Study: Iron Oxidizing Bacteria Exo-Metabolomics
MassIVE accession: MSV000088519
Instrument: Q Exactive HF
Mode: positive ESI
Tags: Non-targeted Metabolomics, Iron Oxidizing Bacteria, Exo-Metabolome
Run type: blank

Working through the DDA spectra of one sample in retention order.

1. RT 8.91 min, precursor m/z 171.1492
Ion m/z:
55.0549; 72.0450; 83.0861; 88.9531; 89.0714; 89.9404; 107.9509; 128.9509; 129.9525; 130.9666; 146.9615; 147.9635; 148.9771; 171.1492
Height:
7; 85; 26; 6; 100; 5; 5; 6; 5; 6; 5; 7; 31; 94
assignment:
C4H7+; C3H6NO+ (C6H13N lost); C6H11+ (C3H8N2O lost); -; C3H9N2O+ (C6H10 lost); -; -; -; -; -; -; -; -; precursor
Interpretation: Likely formula C9H18N2O ([M+H]+, ion C9H19N2O+).
Structure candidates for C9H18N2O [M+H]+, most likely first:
0.49 3-Cyclohexyl-1,1-dimethylurea, CN(C)C(=O)NC1CCCCC1
0.51 not listed

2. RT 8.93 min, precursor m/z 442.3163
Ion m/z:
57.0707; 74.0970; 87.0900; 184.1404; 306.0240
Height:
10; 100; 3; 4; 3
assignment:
C4H9+; C4H12N+; -; -; -
Interpretation: Ion formula C24H44NO6+; adduct and structure open.

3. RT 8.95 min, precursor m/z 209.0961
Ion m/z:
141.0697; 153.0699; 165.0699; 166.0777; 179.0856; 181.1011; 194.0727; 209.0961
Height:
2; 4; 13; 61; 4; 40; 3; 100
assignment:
-; C12H9+ (C3H4O lost); C13H9+ (C2H4O lost); C13H10+•; C14H11+ (CH2O lost); C14H13+ (CO lost); -; precursor
Interpretation: Ion formula C15H13O+; adduct and structure open.

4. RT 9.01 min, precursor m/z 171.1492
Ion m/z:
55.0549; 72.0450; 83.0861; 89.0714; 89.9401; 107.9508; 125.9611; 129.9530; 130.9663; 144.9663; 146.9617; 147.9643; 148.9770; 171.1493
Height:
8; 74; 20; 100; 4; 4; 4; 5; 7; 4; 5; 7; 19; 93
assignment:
C4H7+; C3H6NO+ (C6H13N lost); C6H11+ (C3H8N2O lost); C3H9N2O+ (C6H10 lost); -; -; -; -; -; -; -; -; -; precursor
Interpretation: Likely formula C9H18N2O ([M+H]+, ion C9H19N2O+).
Structure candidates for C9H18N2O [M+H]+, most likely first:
0.28 3-Cyclohexyl-1,1-dimethylurea, CN(C)C(=O)NC1CCCCC1
0.72 not listed

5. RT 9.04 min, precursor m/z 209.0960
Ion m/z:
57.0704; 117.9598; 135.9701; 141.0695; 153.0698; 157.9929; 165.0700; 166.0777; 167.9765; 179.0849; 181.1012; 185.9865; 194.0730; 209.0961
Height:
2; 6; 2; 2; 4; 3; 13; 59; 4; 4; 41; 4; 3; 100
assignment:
-; -; -; -; C12H9+ (C3H4O lost); -; C13H9+ (C2H4O lost); C13H10+•; -; -; C14H13+ (CO lost); -; -; precursor
Interpretation: Ion formula C15H13O+; adduct and structure open.

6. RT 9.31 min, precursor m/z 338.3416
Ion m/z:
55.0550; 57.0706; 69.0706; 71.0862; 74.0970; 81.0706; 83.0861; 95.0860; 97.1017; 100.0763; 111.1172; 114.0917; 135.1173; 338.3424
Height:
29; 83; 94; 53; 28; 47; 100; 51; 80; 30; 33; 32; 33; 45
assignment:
C4H7+; C4H9+; C5H9+; C5H11+; -; C6H9+; C6H11+; C7H11+; C7H13+; C5H10NO+; C8H15+; C6H12NO+; C10H15+; precursor
Interpretation: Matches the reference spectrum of FA 22:1 amide: C22H43NO, ion [M+H]+. The chain is known only by its carbons and double bonds. Compound class: fatty acid amide.

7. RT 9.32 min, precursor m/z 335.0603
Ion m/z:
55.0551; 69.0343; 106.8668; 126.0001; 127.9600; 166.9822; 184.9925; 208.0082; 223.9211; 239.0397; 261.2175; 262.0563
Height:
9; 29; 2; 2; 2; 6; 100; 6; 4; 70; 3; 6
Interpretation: No annotation.

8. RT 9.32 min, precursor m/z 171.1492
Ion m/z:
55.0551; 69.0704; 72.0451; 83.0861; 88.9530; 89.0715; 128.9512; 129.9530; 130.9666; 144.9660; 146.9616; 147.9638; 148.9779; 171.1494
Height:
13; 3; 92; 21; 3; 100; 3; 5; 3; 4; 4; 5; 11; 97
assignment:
C4H7+; -; C3H6NO+ (C6H13N lost); C6H11+ (C3H8N2O lost); -; C3H9N2O+ (C6H10 lost); -; -; -; -; -; -; -; precursor
Interpretation: Likely formula C9H18N2O ([M+H]+, ion C9H19N2O+).
Structure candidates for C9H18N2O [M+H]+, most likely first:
0.50 3-Cyclohexyl-1,1-dimethylurea, CN(C)C(=O)NC1CCCCC1
0.50 not listed

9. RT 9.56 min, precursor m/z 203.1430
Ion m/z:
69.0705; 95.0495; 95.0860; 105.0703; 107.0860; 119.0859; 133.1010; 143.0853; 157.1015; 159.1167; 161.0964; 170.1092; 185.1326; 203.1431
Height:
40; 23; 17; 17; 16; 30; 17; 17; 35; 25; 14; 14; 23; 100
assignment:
C5H9+; C6H7O+; C7H11+; C8H9+ (C6H10O lost); C8H11+ (C6H8O lost); C9H11+ (C5H8O lost); C10H13+ (C4H6O lost); C11H11+ (C3H8O lost); C12H13+ (C2H6O lost); C12H15+ (C2H4O lost); C11H13O+ (C3H6 lost); C13H14+•; C14H17+ (H2O lost); precursor
Interpretation: Ion formula C14H19O+; adduct and structure open.

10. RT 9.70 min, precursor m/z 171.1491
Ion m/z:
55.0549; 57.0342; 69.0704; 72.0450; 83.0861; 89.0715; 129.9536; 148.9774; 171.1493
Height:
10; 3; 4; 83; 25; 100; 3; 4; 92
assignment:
C4H7+; -; -; C3H6NO+ (C6H13N lost); C6H11+ (C3H8N2O lost); C3H9N2O+ (C6H10 lost); -; -; precursor
Interpretation: Likely formula C9H18N2O ([M+H]+, ion C9H19N2O+).
Structure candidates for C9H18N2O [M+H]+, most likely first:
0.14 3-Cyclohexyl-1,1-dimethylurea, CN(C)C(=O)NC1CCCCC1
0.86 not listed

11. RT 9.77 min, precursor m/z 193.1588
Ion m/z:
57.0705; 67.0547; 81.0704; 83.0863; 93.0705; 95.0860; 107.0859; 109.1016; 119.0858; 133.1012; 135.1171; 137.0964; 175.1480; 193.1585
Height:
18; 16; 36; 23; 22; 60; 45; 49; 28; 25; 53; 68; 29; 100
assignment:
C4H9+; C5H7+; C6H9+; C6H11+; C7H9+; C7H11+ (C6H10O lost); C8H11+ (C5H10O lost); C8H13+ (C5H8O lost); C9H11+ (C4H10O lost); C10H13+ (C3H8O lost); C10H15+ (C3H6O lost); C9H13O+ (C4H8 lost); C13H19+ (H2O lost); precursor
Interpretation: Likely formula C13H20O ([M+H]+, ion C13H21O+).
Structure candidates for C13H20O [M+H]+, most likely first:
0.29 beta-ionone, CC(=O)C=CC1=C(C)CCCC1(C)C
0.04 2-methyl-3-(2,6,6-trimethylcyclohex-2-en-1-yl)prop-2-enal, CC(C=O)=CC1C(C)=CCCC1(C)C
0.04 3a,6-dimethyl-6a-propan-2-yl-3,4-dihydro-1H-pentalen-2-one, CC1=CCC2(C)CC(=O)CC12C(C)C
0.03 CC(C)=C1CCC2(C)CC(=O)CC12C
0.60 not listed

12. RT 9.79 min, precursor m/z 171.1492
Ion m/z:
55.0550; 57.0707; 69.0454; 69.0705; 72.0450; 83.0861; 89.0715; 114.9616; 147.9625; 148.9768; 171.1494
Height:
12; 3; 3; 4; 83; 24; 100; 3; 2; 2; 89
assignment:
C4H7+; -; -; -; C3H6NO+ (C6H13N lost); C6H11+ (C3H8N2O lost); C3H9N2O+ (C6H10 lost); -; -; -; precursor
Interpretation: Likely formula C9H18N2O ([M+H]+, ion C9H19N2O+).
Structure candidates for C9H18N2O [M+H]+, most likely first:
0.14 3-Cyclohexyl-1,1-dimethylurea, CN(C)C(=O)NC1CCCCC1
0.86 not listed

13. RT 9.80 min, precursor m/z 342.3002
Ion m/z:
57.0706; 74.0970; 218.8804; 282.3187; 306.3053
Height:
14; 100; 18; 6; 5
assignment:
C4H9+; C4H12N+; -; -; -
Interpretation: Ion formula C20H40NO3+; adduct and structure open.
Structure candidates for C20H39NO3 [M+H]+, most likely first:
0.07 CC(C)CNC(=O)CCCCCCCCCCCCCCC(=O)O (in silico)
0.06 16-(butylamino)-16-oxohexadecanoic acid, CCCCNC(=O)CCCCCCCCCCCCCCC(=O)O
0.87 not listed

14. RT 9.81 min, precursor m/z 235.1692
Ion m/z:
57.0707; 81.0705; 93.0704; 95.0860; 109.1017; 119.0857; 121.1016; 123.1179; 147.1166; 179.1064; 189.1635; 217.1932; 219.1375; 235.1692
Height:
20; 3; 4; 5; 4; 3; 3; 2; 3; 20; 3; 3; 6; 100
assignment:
C4H9+; C6H9+; C7H9+; C7H11+; C8H13+; C9H11+; C9H13+; C9H15+; C11H15+ (C4H8O2 lost); C11H15O2+ (C4H8 lost); C14H21+ (CH2O2 lost); -; -; precursor
Interpretation: Likely formula C15H22O2 ([M+H]+, ion C15H23O2+).
Structure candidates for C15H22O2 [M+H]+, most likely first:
0.21 3,5-Ditert-butyl-4-hydroxybenzaldehyde, CC(C)(C)c1cc(C=O)cc(C(C)(C)C)c1O
0.13 3,5-Di-tert-butylsalicylaldehyde, CC(C)(C)c1cc(C=O)c(O)c(C(C)(C)C)c1
0.04 3,5-Di-tert-butylbenzoic acid, CC(C)(C)c1cc(C(=O)O)cc(C(C)(C)C)c1
0.62 not listed

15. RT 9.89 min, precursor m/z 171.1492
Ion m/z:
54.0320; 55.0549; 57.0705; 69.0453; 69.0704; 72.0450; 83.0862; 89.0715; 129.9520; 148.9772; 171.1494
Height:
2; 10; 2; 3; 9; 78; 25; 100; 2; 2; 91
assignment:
-; C4H7+; -; -; C5H9+; C3H6NO+ (C6H13N lost); C6H11+ (C3H8N2O lost); C3H9N2O+ (C6H10 lost); -; -; precursor
Interpretation: Likely formula C9H18N2O ([M+H]+, ion C9H19N2O+).
Structure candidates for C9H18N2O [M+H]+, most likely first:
0.14 3-Cyclohexyl-1,1-dimethylurea, CN(C)C(=O)NC1CCCCC1
0.86 not listed

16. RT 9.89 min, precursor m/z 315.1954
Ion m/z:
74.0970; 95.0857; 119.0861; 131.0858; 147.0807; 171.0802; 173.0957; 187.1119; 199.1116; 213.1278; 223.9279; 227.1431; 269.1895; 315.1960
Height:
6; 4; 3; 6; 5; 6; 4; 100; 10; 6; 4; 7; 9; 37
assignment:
-; -; -; C10H11+; C10H11O+; C12H11O+; C12H13O+; C13H15O+; C14H15O+; C15H17O+; -; C16H19O+ (C4H8O2 lost); -; precursor
Interpretation: Putatively 1,4a-dimethyl-9-oxo-7-propan-2-yl-3,4,10,10a-tetrahydro-2H-phenanthrene-1-carboxylic acid (C20H26O3, [M+H]+): CC(C)c1ccc2c(c1)C(=O)CC1C(C)(C(=O)O)CCCC21C

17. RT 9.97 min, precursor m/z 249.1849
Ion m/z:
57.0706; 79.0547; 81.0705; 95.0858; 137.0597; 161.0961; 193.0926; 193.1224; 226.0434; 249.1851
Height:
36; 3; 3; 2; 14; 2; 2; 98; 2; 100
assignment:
C4H9+; -; -; -; C8H9O2+; -; -; C12H17O2+ (C4H8 lost); -; precursor
Interpretation: Ion formula C16H25O2+; adduct and structure open.

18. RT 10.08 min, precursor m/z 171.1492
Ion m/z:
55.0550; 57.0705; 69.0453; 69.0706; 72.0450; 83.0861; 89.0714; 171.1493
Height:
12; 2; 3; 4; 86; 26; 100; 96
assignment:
C4H7+; -; -; -; C3H6NO+ (C6H13N lost); C6H11+ (C3H8N2O lost); C3H9N2O+ (C6H10 lost); precursor
Interpretation: Likely formula C9H18N2O ([M+H]+, ion C9H19N2O+).
Structure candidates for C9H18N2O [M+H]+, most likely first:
0.14 3-Cyclohexyl-1,1-dimethylurea, CN(C)C(=O)NC1CCCCC1
0.86 not listed

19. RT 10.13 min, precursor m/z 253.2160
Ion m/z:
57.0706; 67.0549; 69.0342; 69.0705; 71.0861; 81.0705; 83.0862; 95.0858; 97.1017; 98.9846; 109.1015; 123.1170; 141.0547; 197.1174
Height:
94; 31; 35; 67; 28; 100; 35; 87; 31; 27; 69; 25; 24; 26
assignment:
C4H9+; C5H7+; C4H5O+; C5H9+; C5H11+; C6H9+; C6H11+; C7H11+; C7H13+; -; C8H13+; C9H15+; -; -
Interpretation: Ion formula C16H29O2+; adduct and structure open.

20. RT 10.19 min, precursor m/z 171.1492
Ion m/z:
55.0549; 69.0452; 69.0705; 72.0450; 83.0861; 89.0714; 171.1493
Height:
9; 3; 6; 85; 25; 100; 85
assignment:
C4H7+; -; C5H9+; C3H6NO+ (C6H13N lost); C6H11+ (C3H8N2O lost); C3H9N2O+ (C6H10 lost); precursor
Interpretation: Likely formula C9H18N2O ([M+H]+, ion C9H19N2O+).
Structure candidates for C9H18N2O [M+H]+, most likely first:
0.14 3-Cyclohexyl-1,1-dimethylurea, CN(C)C(=O)NC1CCCCC1
0.86 not listed

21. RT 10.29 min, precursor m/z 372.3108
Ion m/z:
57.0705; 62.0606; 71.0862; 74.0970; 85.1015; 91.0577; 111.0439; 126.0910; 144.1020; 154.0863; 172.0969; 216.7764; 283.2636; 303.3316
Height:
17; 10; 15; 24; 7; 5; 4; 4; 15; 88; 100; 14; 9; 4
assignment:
C4H9+; C2H8NO+; C5H11+; C4H12N+; C6H13+; -; -; C7H12NO+; C7H14NO2+; C8H12NO2+; C8H14NO3+; -; C18H35O2+ (C3H7NO2 lost); -
Interpretation: Ion formula C21H42NO4+; adduct and structure open.

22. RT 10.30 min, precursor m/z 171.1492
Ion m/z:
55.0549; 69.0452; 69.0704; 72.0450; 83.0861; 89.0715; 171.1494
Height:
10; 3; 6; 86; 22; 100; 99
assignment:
C4H7+; -; C5H9+; C3H6NO+ (C6H13N lost); C6H11+ (C3H8N2O lost); C3H9N2O+ (C6H10 lost); precursor
Interpretation: Likely formula C9H18N2O ([M+H]+, ion C9H19N2O+).
Structure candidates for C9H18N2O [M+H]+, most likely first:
0.14 3-Cyclohexyl-1,1-dimethylurea, CN(C)C(=O)NC1CCCCC1
0.86 not listed

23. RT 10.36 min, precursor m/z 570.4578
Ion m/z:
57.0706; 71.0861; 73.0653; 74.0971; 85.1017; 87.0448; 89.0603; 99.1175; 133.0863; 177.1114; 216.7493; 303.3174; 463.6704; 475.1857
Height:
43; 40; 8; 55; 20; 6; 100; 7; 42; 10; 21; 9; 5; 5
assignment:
C4H9+; C5H11+; C4H9O+; -; C6H13+; C4H7O2+; C4H9O2+; C7H15+; C6H13O3+; -; -; -; -; -
Interpretation: Ion formula C29H64NO9+; adduct and structure open. Likely class: Organooxygen compounds.

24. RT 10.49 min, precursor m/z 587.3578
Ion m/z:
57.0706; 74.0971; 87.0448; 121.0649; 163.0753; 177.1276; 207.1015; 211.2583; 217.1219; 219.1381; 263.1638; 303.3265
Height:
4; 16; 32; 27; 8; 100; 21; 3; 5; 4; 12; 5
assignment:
-; -; C4H7O2+; C8H9O+; C10H11O2+; C12H17O+ (*Cc1cc(C)c(O)c(C(C)(C)C)c1); C12H15O3+; -; -; C14H19O2+ (*C(=O)CCc1cc(C)c(O)c(C(C)(C)C)c1); -; -
Interpretation: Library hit: C(Cc1cc(C)c(O)c(C(C)(C)C)c1)C(=O)OCCOCCOCCOC(=O)CCc1cc(C)c(O)c(C(C)(C)C)c1; C34H50O8; [M+H]+.

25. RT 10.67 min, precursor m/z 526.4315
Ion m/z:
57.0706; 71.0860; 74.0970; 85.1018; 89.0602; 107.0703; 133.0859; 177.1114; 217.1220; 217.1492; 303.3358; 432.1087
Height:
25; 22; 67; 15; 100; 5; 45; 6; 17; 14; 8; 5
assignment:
C4H9+; C5H11+; -; C6H13+; -; C4H11O3+; -; -; C14H17O2+; -; -; -
Interpretation: Ion formula C27H60NO8+; adduct and structure open. Likely class: Organooxygen compounds.

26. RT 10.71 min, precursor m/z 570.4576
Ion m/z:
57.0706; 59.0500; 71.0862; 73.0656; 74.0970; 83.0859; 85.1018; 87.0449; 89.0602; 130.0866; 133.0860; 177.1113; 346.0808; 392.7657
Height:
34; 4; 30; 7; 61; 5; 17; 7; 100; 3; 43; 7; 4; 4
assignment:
C4H9+; C3H7O+; C5H11+; C4H9O+; -; C6H11+; C6H13+; C4H7O2+; C4H9O2+; -; C6H13O3+; -; -; -
Interpretation: Ion formula C29H64NO9+; adduct and structure open. Likely class: Organooxygen compounds.

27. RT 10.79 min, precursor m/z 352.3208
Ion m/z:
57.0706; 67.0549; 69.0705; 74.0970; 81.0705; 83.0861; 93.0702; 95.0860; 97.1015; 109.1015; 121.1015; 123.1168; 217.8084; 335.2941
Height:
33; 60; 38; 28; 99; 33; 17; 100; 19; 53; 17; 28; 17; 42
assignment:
C4H9+; C5H7+; C5H9+; -; C6H9+; C6H11+; C7H9+; C7H11+; C7H13+; C8H13+; C9H13+; C9H15+; -; -
Interpretation: Ion formula C22H42NO2+; adduct and structure open.

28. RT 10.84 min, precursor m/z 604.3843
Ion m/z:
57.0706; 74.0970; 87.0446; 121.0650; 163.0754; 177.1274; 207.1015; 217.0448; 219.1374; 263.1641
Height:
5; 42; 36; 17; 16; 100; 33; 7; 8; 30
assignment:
C4H9+; -; C4H7O2+; C8H9O+; C10H11O2+; C12H17O+; C12H15O3+; -; -; C16H23O3+
Interpretation: Ion formula C34H54NO8+; adduct and structure open. Likely class: Benzene and substituted derivatives.

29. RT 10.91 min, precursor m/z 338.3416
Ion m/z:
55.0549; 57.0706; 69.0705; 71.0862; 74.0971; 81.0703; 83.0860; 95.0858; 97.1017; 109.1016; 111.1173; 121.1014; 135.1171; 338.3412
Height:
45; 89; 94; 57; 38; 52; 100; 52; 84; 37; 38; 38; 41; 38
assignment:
C4H7+; C4H9+; C5H9+; C5H11+; -; C6H9+; C6H11+; C7H11+; C7H13+; C8H13+; C8H15+; C9H13+; C10H15+; precursor
Interpretation: [M+H]+ of FA 22:1 amide, C22H43NO; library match, given at the level the spectrum supports.

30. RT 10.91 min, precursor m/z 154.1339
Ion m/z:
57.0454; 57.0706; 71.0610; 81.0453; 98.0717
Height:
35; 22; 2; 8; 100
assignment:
C2H5N2+ (C6H11N lost); C4H9+ (C4H7N3 lost); -; C4H5N2+ (C4H11N lost); C4H8N3+ (C4H8 lost)
Interpretation: Likely formula C8H15N3 ([M+H]+, ion C8H16N3+).

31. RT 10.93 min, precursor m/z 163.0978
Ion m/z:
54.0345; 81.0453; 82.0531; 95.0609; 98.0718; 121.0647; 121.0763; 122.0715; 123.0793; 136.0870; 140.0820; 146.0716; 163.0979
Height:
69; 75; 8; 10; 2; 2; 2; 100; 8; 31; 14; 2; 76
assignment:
C3H4N+; C4H5N2+ (C4H6N2 lost); -; C5H7N2+ (C3H4N2 lost); -; -; -; C6H8N3+ (C2H3N lost); -; C7H10N3+ (HCN lost); -; -; precursor
Interpretation: Ion formula C8H11N4+; adduct and structure open.

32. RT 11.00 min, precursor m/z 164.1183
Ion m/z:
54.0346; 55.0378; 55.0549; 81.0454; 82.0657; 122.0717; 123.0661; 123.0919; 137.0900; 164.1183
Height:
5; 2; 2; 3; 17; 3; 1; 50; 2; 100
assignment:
C3H4N+; -; C4H7+; C4H5N2+ (C5H9N lost); C5H8N+ (C4H6N2 lost); C6H8N3+ (C3H6 lost); -; C7H11N2+ (C2H3N lost); -; precursor
Interpretation: Ion formula C9H14N3+; adduct and structure open.

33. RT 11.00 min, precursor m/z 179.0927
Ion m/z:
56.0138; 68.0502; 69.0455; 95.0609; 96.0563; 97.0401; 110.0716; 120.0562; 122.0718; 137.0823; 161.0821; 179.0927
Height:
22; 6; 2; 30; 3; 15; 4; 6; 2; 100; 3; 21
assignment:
C2H2NO+; C4H6N+; -; C5H7N2+ (C3H4N2O lost); -; C4H5N2O+ (C4H6N2 lost); -; C6H6N3+ (C2H5NO lost); -; C6H9N4+ (C2H2O lost); -; precursor
Interpretation: Ion formula C8H11N4O+; adduct and structure open. Likely class: Azoles.
